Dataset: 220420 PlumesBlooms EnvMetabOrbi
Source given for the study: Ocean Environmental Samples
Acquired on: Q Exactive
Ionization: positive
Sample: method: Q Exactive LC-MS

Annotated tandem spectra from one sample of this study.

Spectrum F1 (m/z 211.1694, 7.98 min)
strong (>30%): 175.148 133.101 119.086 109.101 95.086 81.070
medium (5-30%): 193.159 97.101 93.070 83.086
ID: Peaks explained: 193.159 C13H21O+, 175.148 C13H19+, 109.101 C8H13+, 95.086 C7H11+, 83.086 C6H11+, 81.070 C6H9+. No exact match. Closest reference: 3-hydroxylauric acid, CCCCCCCCCC(O)CC(=O)O ([M+H-H2O]+ 199.1693), shifted by +12.0000 (+C). That gives C13H23O2+. The scaffold is a hypothesis.

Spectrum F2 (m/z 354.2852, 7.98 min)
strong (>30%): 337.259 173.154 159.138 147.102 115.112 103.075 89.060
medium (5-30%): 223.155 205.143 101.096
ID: Main product ions: 337.259 C17H37O6+, 159.138 C9H19O2+, 115.112 C7H15O+, 89.060 C4H9O2+. C17H40NO6+; most likely C17H36O6 as [M+NH4]+. No structure assigned.

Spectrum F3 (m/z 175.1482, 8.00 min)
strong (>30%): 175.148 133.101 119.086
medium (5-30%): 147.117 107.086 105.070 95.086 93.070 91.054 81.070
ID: Assigned ions: 147.117 C11H15+, 119.086 C9H11+. Ion formula C13H19+; adduct and structure open.
Possible structures for C13H20O [M+H-H2O]+ (probability): 2,5,5-trimethyl-1,3,6,7-tetrahydronaphthalen-2-ol, CC1(O)CC=C2C(=CCCC2(C)C)C1: 12%; CC1=CC2=CC(O)CC(C)(C)C2CC1 (in silico): 3%; something else: 85%

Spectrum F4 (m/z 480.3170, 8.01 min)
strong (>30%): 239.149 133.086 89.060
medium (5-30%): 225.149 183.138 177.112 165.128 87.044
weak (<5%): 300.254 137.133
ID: Fragments: 239.149 C10H23O6+, 89.060 C4H9O2+. Best ion formula, uncertain: C23H46NO9+.

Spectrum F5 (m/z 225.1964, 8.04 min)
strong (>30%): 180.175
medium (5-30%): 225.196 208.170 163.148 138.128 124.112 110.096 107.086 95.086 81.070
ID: Main product ions: 208.170 C13H22NO+, 180.175 C12H22N+, 124.112 C8H14N+. Ion formula C13H25N2O+; adduct and structure open.
